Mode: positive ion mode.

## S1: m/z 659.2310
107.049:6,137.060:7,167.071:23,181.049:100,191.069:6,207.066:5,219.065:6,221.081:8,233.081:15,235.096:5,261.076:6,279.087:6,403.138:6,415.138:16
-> C33H39O14+; most likely C33H38O14 as [M+H]+. No structure assigned. Class: Furanoid lignans. (p = 0.95). Observed at 4.0 min.
Peak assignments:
415.138 C22H23O8+
403.138 C21H23O8+
279.087 C14H15O6+
261.076 C14H13O5+
235.096 C13H15O4+
233.081 C13H13O4+
221.081 C12H13O4+
219.065 C12H11O4+
207.066 C11H11O4+
181.049 C9H9O4+
167.071 C9H11O3+
137.060 C8H9O2+
107.049 C7H7O+

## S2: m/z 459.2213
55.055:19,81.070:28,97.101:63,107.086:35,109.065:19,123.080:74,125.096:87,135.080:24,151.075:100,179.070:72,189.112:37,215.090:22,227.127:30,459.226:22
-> C22H35O10+; most likely C22H34O10 as [M+H]+. No structure assigned. (p = 0.84). Observed at 4.0 min.
Peak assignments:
459.226 C22H35O10+ precursor
227.127 C12H19O4+
215.090 C10H15O5+
189.112 C9H17O4+
179.070 C10H11O3+
151.075 C9H11O2+
109.065 C7H9O+
107.086 C8H11+
97.101 C7H13+
81.070 C6H9+
55.055 C4H7+

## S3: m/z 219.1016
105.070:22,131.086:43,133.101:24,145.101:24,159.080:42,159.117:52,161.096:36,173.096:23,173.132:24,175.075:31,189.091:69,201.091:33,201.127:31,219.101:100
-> Level 3: related to the [M+H-2H2O]+ ion of artemisinin, CC1CCC2C(C)C(=O)OC3OC4(C)CCC1C32OO4, with -C2H4 (-28.0313 Da). That gives C13H15O3+. The formula is firmer than the structure. Observed at 4.0 min.
Peak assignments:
219.101 C13H15O3+ precursor
201.091 C13H13O2+ (loss of H2O)
189.091 C12H13O2+ (loss of CH2O)
173.096 C12H13O+ (loss of CH2O2)
161.096 C11H13O+ (loss of C2H2O2)
159.080 C11H11O+ (loss of C2H4O2)
145.101 C11H13+ (loss of C2H2O3)
133.101 C10H13+ (loss of C3H2O3)
131.086 C10H11+ (loss of C3H4O3)
105.070 C8H9+

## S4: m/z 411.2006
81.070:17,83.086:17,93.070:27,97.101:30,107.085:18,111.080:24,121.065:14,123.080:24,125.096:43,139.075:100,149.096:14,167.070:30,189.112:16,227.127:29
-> Tentative composition C21H31O8+. (p = 0.81). Observed at 4.0 min.
Peak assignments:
227.127 C12H19O4+
189.112 C9H17O4+
167.070 C9H11O3+
149.096 C10H13O+
139.075 C8H11O2+
121.065 C8H9O+
111.080 C7H11O+
107.085 C8H11+
97.101 C7H13+
93.070 C7H9+
83.086 C6H11+
81.070 C6H9+

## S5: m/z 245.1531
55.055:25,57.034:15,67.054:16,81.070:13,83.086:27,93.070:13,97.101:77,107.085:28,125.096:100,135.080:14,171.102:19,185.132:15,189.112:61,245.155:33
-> Composition C16H21O2+; not identified further. (p = 0.99). Observed at 4.1 min.
Peak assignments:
245.155 C16H21O2+ precursor
185.132 C14H17+ (loss of C2H4O2)
107.085 C8H11+
97.101 C7H13+
93.070 C7H9+
83.086 C6H11+
81.070 C6H9+
67.054 C5H7+
57.034 C3H5O+
55.055 C4H7+

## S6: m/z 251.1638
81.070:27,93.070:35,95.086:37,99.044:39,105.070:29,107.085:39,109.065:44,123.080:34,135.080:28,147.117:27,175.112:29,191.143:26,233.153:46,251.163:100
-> Composition C15H23O3+; not identified further. (p = 1.00). Observed at 4.1 min.
Peak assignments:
251.163 C15H23O3+ precursor
233.153 C15H21O2+ (loss of H2O)
191.143 C13H19O+ (loss of C2H4O2)
175.112 C12H15O+ (loss of C3H8O2)
147.117 C11H15+
109.065 C7H9O+
107.085 C8H11+
105.070 C8H9+
99.044 C5H7O2+
95.086 C7H11+
93.070 C7H9+
81.070 C6H9+

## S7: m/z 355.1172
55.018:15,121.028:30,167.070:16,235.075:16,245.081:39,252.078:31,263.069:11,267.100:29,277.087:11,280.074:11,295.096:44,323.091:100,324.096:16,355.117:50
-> C20H19O6+; most likely C20H18O6 as [M+H]+. No structure assigned. (p = 0.74). Observed at 4.1 min.
Peak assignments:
355.117 C20H19O6+ precursor
323.091 C19H15O5+ (loss of CH4O)
295.096 C18H15O4+ (loss of C2H4O2)
280.074 C17H12O4+•
267.100 C17H15O3+ (loss of C3H4O3)
252.078 C16H12O3+•
245.081 C14H13O4+
235.075 C16H11O2+
167.070 C9H11O3+
121.028 C7H5O2+
55.018 C3H3O+
Candidates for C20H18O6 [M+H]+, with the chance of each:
COC1=C(c2ccc(O)cc2)C2(CO2)C(OC)(c2ccc(O)cc2)C1=O: 0.07
3-Hydroxyterphenyllin, COc1cc(-c2ccc(O)cc2)c(OC)c(O)c1-c1ccc(O)c(O)c1: 0.03
none of these: 0.90

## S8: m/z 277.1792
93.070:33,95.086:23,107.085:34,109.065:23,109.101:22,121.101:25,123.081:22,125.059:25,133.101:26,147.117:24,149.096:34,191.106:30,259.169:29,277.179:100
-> Composition C17H25O3+; not identified further. (p = 1.00). Observed at 4.1 min.
Peak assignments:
277.179 C17H25O3+ precursor
259.169 C17H23O2+ (loss of H2O)
191.106 C12H15O2+ (loss of C5H10O)
149.096 C10H13O+
147.117 C11H15+
133.101 C10H13+
125.059 C7H9O2+
109.101 C8H13+
109.065 C7H9O+
107.085 C8H11+
95.086 C7H11+
93.070 C7H9+

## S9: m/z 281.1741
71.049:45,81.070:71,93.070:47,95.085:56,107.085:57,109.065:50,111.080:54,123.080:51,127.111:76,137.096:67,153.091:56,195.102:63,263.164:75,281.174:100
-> Composition C16H25O4+; not identified further. (p = 1.00). Observed at 4.1 min.
Peak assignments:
281.174 C16H25O4+ precursor
263.164 C16H23O3+ (loss of H2O)
195.102 C11H15O3+ (loss of C5H10O)
153.091 C9H13O2+
137.096 C9H13O+
127.111 C8H15O+
111.080 C7H11O+
109.065 C7H9O+
107.085 C8H11+
95.085 C7H11+
93.070 C7H9+
81.070 C6H9+
71.049 C4H7O+

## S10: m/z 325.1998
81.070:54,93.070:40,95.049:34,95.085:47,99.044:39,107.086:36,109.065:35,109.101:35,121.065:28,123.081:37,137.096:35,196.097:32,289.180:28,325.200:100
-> Composition C18H29O5+; not identified further. (p = 1.00). Observed at 4.1 min.
Peak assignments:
325.200 C18H29O5+ precursor
289.180 C18H25O3+ (loss of 2 H2O)
137.096 C9H13O+
121.065 C8H9O+
109.101 C8H13+
109.065 C7H9O+
107.086 C8H11+
99.044 C5H7O2+
95.085 C7H11+
95.049 C6H7O+
93.070 C7H9+
81.070 C6H9+

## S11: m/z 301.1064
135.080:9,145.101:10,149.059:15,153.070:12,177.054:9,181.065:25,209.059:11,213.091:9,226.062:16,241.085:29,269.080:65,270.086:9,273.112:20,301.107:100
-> Composition C17H17O5+; not identified further. (p = 1.00). Observed at 4.1 min.
Peak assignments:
301.107 C17H17O5+ precursor
273.112 C16H17O4+ (loss of CO)
269.080 C16H13O4+ (loss of CH4O)
241.085 C15H13O3+ (loss of C2H4O2)
226.062 C14H10O3+•
213.091 C14H13O2+ (loss of C3H4O3)
209.059 C14H9O2+ (loss of C3H8O3)
181.065 C13H9O+
177.054 C10H9O3+
153.070 C12H9+
149.059 C9H9O2+
145.101 C11H13+

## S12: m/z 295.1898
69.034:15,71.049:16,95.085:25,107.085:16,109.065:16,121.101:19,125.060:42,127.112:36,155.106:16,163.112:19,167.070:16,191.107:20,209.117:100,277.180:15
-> C17H27O4+; most likely C17H26O4 as [M+H]+. No structure assigned. (p = 0.88). Observed at 4.1 min.
Peak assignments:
277.180 C17H25O3+ (loss of H2O)
209.117 C12H17O3+ (loss of C5H10O)
191.107 C12H15O2+
167.070 C9H11O3+
163.112 C11H15O+
155.106 C9H15O2+
127.112 C8H15O+
125.060 C7H9O2+
109.065 C7H9O+
107.085 C8H11+
95.085 C7H11+
71.049 C4H7O+
69.034 C4H5O+

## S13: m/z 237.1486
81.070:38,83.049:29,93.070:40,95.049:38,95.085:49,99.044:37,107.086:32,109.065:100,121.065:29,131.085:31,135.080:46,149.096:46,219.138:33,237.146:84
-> Not annotated. Observed at 4.1 min.

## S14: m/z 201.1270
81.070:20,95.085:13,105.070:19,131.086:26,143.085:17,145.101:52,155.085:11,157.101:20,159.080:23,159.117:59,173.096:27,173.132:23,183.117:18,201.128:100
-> Composition C14H17O+; not identified further. (p = 1.00). Observed at 4.1 min.
Peak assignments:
201.128 C14H17O+ precursor
183.117 C14H15+ (loss of H2O)
173.132 C13H17+ (loss of CO)
173.096 C12H13O+ (loss of C2H4)
159.117 C12H15+ (loss of C2H2O)
159.080 C11H11O+ (loss of C3H6)
157.101 C12H13+ (loss of C2H4O)
155.085 C12H11+ (loss of C2H6O)
145.101 C11H13+ (loss of C3H4O)
143.085 C11H11+ (loss of C3H6O)
131.086 C10H11+ (loss of C4H6O)
105.070 C8H9+ (loss of C6H8O)
95.085 C7H11+
81.070 C6H9+
Candidates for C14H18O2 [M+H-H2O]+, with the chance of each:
CC1=C2CC(C)(C)C=C2C(=O)C(O)C12CC2: 0.07
C=C1CCCC2(C)C1Cc1ccoc1C2O: 0.06
CC1(C)C=C2CCc3cocc3C(O)C2C1: 0.06
C=C1CCCC2(C)C1Cc1occc1C2O: 0.04
none of these: 0.77

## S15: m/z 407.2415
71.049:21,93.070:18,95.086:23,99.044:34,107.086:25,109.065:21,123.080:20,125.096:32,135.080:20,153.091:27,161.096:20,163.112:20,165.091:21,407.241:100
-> Formula C23H34O6 ([M+H]+), rings plus double bonds: 7. No structure assigned. Observed at 4.2 min.
Peak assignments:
407.241 C23H35O6+ precursor
165.091 C10H13O2+
163.112 C11H15O+
161.096 C11H13O+
153.091 C9H13O2+
109.065 C7H9O+
107.086 C8H11+
99.044 C5H7O2+
95.086 C7H11+
93.070 C7H9+
71.049 C4H7O+

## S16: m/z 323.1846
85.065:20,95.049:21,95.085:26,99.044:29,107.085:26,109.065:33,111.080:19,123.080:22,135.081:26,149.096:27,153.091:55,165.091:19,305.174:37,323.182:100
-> No confident match or formula. Observed at 4.2 min.

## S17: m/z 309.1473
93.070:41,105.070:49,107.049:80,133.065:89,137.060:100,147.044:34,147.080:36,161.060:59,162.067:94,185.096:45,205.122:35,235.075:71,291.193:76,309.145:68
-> Composition C20H21O3+; not identified further. (p = 0.97). Observed at 4.2 min.
Peak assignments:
309.145 C20H21O3+ precursor
235.075 C16H11O2+ (loss of C4H10O)
205.122 C13H17O2+
185.096 C13H13O+
162.067 C10H10O2+•
161.060 C10H9O2+
147.080 C10H11O+
147.044 C9H7O2+
137.060 C8H9O2+
133.065 C9H9O+
107.049 C7H7O+
105.070 C8H9+
93.070 C7H9+

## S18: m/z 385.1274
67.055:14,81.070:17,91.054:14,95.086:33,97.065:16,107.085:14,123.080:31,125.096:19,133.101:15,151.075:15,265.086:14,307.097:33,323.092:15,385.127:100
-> C21H21O7+ fits the precursor and fragments; [M+H]+ of C21H20O7. Structure not assigned. Observed at 4.2 min.
Peak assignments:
385.127 C21H21O7+ precursor
323.092 C19H15O5+ (loss of C2H6O2)
307.097 C19H15O4+ (loss of C2H6O3)
265.086 C17H13O3+
151.075 C9H11O2+
133.101 C10H13+
107.085 C8H11+
97.065 C6H9O+
95.086 C7H11+
91.054 C7H7+
81.070 C6H9+
67.055 C5H7+

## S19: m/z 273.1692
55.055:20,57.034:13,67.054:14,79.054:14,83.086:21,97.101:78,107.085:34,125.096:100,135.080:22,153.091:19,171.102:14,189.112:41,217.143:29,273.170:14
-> C14H25O5+; most likely C14H24O5 as [M+H]+. No structure assigned. (p = 0.82). Observed at 4.2 min.
Peak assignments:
273.170 C14H25O5+ precursor
217.143 C11H21O4+ (loss of C3H4O)
189.112 C9H17O4+ (loss of C5H8O)
171.102 C9H15O3+
153.091 C9H13O2+
107.085 C8H11+
97.101 C7H13+
83.086 C6H11+
79.054 C6H7+
67.054 C5H7+
57.034 C3H5O+
55.055 C4H7+

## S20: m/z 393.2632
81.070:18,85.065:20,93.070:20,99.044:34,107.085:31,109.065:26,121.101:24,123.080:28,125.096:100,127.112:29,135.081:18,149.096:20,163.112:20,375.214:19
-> Tentative composition C23H37O5+. Another ion of the same compound would help confirm this. (p = 0.68). Observed at 4.2 min.
Peak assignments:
163.112 C11H15O+
149.096 C10H13O+
127.112 C8H15O+
109.065 C7H9O+
107.085 C8H11+
99.044 C5H7O2+
93.070 C7H9+
85.065 C5H9O+
81.070 C6H9+

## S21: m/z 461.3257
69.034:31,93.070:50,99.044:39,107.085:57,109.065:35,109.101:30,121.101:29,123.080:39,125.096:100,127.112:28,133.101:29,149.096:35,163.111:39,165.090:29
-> Composition C28H45O5+; not identified further. (p = 0.93). Observed at 4.2 min.
Peak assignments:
165.090 C10H13O2+
163.111 C11H15O+
149.096 C10H13O+
133.101 C10H13+
127.112 C8H15O+
109.101 C8H13+
109.065 C7H9O+
107.085 C8H11+
99.044 C5H7O2+
93.070 C7H9+
69.034 C4H5O+

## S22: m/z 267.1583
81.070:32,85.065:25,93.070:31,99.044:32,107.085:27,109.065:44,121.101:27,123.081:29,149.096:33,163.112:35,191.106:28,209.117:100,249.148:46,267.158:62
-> Composition C15H23O4+; not identified further. (p = 1.00). Observed at 4.2 min.
Peak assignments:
267.158 C15H23O4+ precursor
249.148 C15H21O3+ (loss of H2O)
209.117 C12H17O3+ (loss of C3H6O)
191.106 C12H15O2+ (loss of C3H8O2)
163.112 C11H15O+
149.096 C10H13O+
109.065 C7H9O+
107.085 C8H11+
99.044 C5H7O2+
93.070 C7H9+
85.065 C5H9O+
81.070 C6H9+

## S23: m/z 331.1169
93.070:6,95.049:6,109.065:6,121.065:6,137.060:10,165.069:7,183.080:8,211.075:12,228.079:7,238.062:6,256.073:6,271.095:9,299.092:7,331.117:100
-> C18H19O6+; most likely C18H18O6 as [M+H]+. No structure assigned. (p = 0.70). Observed at 4.3 min.
Peak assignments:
331.117 C18H19O6+ precursor
299.092 C17H15O5+ (loss of CH4O)
271.095 C16H15O4+ (loss of C2H4O2)
256.073 C15H12O4+•
238.062 C15H10O3+•
228.079 C14H12O3+•
211.075 C14H11O2+
183.080 C13H11O+
165.069 C13H9+
137.060 C8H9O2+
121.065 C8H9O+
109.065 C7H9O+
95.049 C6H7O+
93.070 C7H9+

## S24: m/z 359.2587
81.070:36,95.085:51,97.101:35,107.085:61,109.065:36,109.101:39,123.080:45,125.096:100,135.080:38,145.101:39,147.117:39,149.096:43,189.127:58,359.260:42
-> Tentative composition C23H35O3+. (p = 0.78). Observed at 4.3 min.
Peak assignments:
359.260 C23H35O3+ precursor
189.127 C13H17O+
149.096 C10H13O+
147.117 C11H15+
145.101 C11H13+
109.101 C8H13+
109.065 C7H9O+
107.085 C8H11+
97.101 C7H13+
95.085 C7H11+
81.070 C6H9+

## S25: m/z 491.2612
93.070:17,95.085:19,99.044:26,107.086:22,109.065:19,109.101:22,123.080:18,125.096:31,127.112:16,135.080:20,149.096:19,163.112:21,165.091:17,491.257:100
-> Unassigned. Observed at 4.3 min.

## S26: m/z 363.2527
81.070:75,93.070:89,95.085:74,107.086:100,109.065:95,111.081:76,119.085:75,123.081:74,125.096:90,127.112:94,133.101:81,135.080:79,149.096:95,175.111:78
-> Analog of 5-(1,2,4a,5-tetramethyl-7-oxo-3,4,8,8a-tetrahydro-2H-naphthalen-1-yl)-3-methylpentanoic acid (CC1=CC(=O)CC2C1(C)CCC(C)C2(C)CCC(C)CC(=O)O); mass difference +42.0106, +C2H2O. That gives C22H34O4 ([M+H]+). The scaffold is a hypothesis. Observed at 4.3 min.
Peak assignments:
175.111 C12H15O+
149.096 C10H13O+
133.101 C10H13+
119.085 C9H11+
111.081 C7H11O+
109.065 C7H9O+
107.086 C8H11+
95.085 C7H11+
93.070 C7H9+
81.070 C6H9+

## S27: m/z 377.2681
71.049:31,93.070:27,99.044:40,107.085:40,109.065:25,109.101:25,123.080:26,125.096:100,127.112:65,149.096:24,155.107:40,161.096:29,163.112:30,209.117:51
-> Tentative composition C23H37O4+. Another ion of the same compound would help confirm this. (p = 0.73). Observed at 4.3 min.
Peak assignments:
209.117 C12H17O3+
163.112 C11H15O+
161.096 C11H13O+
155.107 C9H15O2+
149.096 C10H13O+
127.112 C8H15O+
109.101 C8H13+
109.065 C7H9O+
107.085 C8H11+
99.044 C5H7O2+
93.070 C7H9+
71.049 C4H7O+

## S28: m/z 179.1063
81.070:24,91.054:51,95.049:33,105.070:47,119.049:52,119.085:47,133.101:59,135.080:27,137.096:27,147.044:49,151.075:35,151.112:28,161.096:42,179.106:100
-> C11H15O2+; most likely C11H14O2 as [M+H]+. No structure assigned. (p = 0.77). Observed at 4.3 min.
Peak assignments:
179.106 C11H15O2+ precursor
161.096 C11H13O+ (loss of H2O)
151.112 C10H15O+ (loss of CO)
151.075 C9H11O2+ (loss of C2H4)
137.096 C9H13O+ (loss of C2H2O)
133.101 C10H13+ (loss of CH2O2)
119.085 C9H11+ (loss of C2H4O2)
119.049 C8H7O+ (loss of C3H8O)
105.070 C8H9+ (loss of C3H6O2)
95.049 C6H7O+ (loss of C5H8O)
91.054 C7H7+ (loss of C4H8O2)
81.070 C6H9+ (loss of C5H6O2)

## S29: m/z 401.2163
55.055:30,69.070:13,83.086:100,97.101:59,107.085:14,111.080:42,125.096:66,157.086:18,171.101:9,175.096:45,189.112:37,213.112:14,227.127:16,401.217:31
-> Tentative composition C20H33O8+. (p = 0.70). Observed at 4.3 min.
Peak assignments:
401.217 C20H33O8+ precursor
227.127 C12H19O4+
213.112 C11H17O4+
189.112 C9H17O4+
175.096 C8H15O4+
171.101 C9H15O3+
157.086 C8H13O3+
111.080 C7H11O+
107.085 C8H11+
97.101 C7H13+
83.086 C6H11+
69.070 C5H9+
55.055 C4H7+

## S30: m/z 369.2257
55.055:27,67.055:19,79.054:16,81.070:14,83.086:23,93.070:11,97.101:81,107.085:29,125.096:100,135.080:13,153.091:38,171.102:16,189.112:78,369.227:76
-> Composition C20H33O6+; not identified further. (p = 0.98). Observed at 4.4 min.
Peak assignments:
369.227 C20H33O6+ precursor
189.112 C9H17O4+
171.102 C9H15O3+
153.091 C9H13O2+
107.085 C8H11+
97.101 C7H13+
93.070 C7H9+
83.086 C6H11+
81.070 C6H9+
79.054 C6H7+
67.055 C5H7+
55.055 C4H7+

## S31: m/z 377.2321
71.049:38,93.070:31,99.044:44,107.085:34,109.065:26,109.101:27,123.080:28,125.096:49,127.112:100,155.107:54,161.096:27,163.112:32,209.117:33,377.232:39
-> Tentative composition C22H33O5+. (p = 0.84). Observed at 4.4 min.
Peak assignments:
377.232 C22H33O5+ precursor
209.117 C12H17O3+
163.112 C11H15O+
161.096 C11H13O+
155.107 C9H15O2+
127.112 C8H15O+
109.101 C8H13+
109.065 C7H9O+
107.085 C8H11+
99.044 C5H7O2+
93.070 C7H9+
71.049 C4H7O+

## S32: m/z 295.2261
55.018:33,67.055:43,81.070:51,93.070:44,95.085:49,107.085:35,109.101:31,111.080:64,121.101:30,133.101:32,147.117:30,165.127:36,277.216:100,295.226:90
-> Composition C18H31O3+; not identified further. (p = 1.00). Observed at 4.4 min.
Peak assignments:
295.226 C18H31O3+ precursor
277.216 C18H29O2+ (loss of H2O)
165.127 C11H17O+
147.117 C11H15+
133.101 C10H13+
111.080 C7H11O+
109.101 C8H13+
107.085 C8H11+
95.085 C7H11+
93.070 C7H9+
81.070 C6H9+
67.055 C5H7+
55.018 C3H3O+

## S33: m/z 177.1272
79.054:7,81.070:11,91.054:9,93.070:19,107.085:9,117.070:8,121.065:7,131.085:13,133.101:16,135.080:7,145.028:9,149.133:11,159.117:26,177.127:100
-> Composition C12H17O+; not identified further. (p = 1.00). Observed at 4.4 min.
Peak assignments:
177.127 C12H17O+ precursor
159.117 C12H15+ (loss of H2O)
149.133 C11H17+ (loss of CO)
133.101 C10H13+ (loss of C2H4O)
131.085 C10H11+ (loss of C2H6O)
121.065 C8H9O+ (loss of C4H8)
117.070 C9H9+ (loss of C3H8O)
107.085 C8H11+ (loss of C4H6O)
93.070 C7H9+ (loss of C5H8O)
91.054 C7H7+ (loss of C5H10O)
81.070 C6H9+ (loss of C6H8O)
79.054 C6H7+ (loss of C6H10O)

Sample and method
Source: Homo sapiens
Instrument: Q Exactive
Extract: ethanol-water (9:1)
Treatment: sleep restriction/sleep loss
Method: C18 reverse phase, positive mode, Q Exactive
Material: stool
Time: visit 1
Study: ONR Primary - Stool
MassIVE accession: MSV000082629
